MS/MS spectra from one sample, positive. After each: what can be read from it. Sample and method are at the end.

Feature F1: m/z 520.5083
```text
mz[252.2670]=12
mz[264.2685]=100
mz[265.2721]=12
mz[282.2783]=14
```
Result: Head-group and chain ions give ceramide: Cer 18:1;O2/16:0, C34H67NO3, [M+H-H2O]+. It comes off at 558 s.
Peaks: 264.2685 = C18H34N+; 282.2783 = C18H36NO+

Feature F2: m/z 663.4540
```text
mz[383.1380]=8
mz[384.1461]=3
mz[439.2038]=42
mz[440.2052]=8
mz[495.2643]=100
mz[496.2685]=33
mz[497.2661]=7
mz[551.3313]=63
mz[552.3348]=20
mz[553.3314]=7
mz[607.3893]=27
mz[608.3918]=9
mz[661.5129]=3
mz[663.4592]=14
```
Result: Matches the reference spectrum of Tris(2,4-di-tert-butylphenyl)phosphate. Formula C42H63O4P, ion [M+H]+, structure CC(C)(C)c1ccc(OP(=O)(Oc2ccc(C(C)(C)C)cc2C(C)(C)C)Oc2ccc(C(C)(C)C)cc2C(C)(C)C)c(C(C)(C)C)c1. It comes off at 583 s.
Peaks: 439.2038 = C26H32O4P+; 495.2643 = C30H40O4P+; 607.3893 = C38H56O4P+ (loss of C4H8); 663.4592 = C42H64O4P+ (precursor)

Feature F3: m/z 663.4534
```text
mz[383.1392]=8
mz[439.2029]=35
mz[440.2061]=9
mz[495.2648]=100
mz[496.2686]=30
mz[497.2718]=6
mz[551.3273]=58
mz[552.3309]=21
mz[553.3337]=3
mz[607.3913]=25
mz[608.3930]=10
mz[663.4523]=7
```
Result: Tris(2,4-di-tert-butylphenyl)phosphate, C42H63O4P, [M+H]+, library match (level 2). SMILES CC(C)(C)c1ccc(OP(=O)(Oc2ccc(C(C)(C)C)cc2C(C)(C)C)Oc2ccc(C(C)(C)C)cc2C(C)(C)C)c(C(C)(C)C)c1 Regioisomers cannot be ruled out by MS2. It comes off at 585 s.
Peaks: 383.1392 = C22H24O4P+; 439.2029 = C26H32O4P+; 495.2648 = C30H40O4P+; 551.3273 = C34H48O4P+; 607.3913 = C38H56O4P+ (loss of C4H8); 663.4523 = C42H64O4P+ (precursor)

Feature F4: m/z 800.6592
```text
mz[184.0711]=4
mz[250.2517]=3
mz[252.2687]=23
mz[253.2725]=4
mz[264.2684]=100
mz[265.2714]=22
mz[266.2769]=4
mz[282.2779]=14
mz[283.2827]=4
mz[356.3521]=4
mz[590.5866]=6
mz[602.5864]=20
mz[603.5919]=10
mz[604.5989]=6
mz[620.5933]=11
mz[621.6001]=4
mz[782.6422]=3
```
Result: Likely formula C46H89NO9 ([M+H]+, ion C46H90NO9+). It comes off at 590 s.
Peaks: 252.2687 = C17H34N+; 264.2684 = C18H34N+; 282.2779 = C18H36NO+; 356.3521 = C22H46NO2+; 590.5866 = C39H76NO2+; 602.5864 = C40H76NO2+

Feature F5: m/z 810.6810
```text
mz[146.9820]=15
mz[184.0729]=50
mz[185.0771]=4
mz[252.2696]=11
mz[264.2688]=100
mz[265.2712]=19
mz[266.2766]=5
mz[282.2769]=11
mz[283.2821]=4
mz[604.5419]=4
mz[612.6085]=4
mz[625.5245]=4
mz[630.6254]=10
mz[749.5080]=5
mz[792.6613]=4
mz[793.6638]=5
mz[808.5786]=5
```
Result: Level 3: HexCer 18:1;O2/24:1 | C48H91NO8 | [M+H]+. Double-bond positions are not determined. It comes off at 597 s.
Peaks: 264.2688 = C18H34N+

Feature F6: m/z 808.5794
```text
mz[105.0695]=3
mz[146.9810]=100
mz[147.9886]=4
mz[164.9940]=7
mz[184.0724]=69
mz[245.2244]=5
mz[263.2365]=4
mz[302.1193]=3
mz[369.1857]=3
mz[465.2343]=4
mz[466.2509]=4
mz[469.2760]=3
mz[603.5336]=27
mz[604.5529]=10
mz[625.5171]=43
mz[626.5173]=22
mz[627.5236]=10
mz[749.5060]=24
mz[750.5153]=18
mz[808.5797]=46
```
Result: C44H84NNaO8P+ fits the precursor and fragments; [M+Na]+ of C44H84NO8P. Structure not assigned. It comes off at 727 s.
Peaks: 146.9810 = C2H5NaO4P+; 749.5060 = C41H75NaO8P+ (loss of C3H9N); 750.5153 = C41H76NaO8P+•; 808.5797 = C44H84NNaO8P+ (precursor)

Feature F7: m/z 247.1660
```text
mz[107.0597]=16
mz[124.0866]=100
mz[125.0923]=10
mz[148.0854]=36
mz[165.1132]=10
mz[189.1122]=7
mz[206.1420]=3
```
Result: The ion is C12H19N6+. Another ion of the same compound would help confirm this. It comes off at 731 s.
Peaks: 107.0597 = C6H7N2+; 124.0866 = C6H10N3+; 165.1132 = C8H13N4+ (loss of C4H6N2)

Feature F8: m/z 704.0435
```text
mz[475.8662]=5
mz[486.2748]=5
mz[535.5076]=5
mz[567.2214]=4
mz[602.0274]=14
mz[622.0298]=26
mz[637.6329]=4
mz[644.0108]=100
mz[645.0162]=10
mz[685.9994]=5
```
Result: Ion C19H22ClF3N3O20+; neutral C19H21ClF3N3O20, RDBE 9; structure open. It comes off at 767 s.
Peaks: 644.0108 = C18H18ClF3NO19+ (loss of CH4N2O)

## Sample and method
Species named by the depositors: Chordata
Mass spectrometer: maXis
Material: feces (bile acid extract)
Animal group: birds
Health: no disease reported
Extract: methanol (100%)
Method: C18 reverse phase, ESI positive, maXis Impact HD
Project: TEST Bile Acids
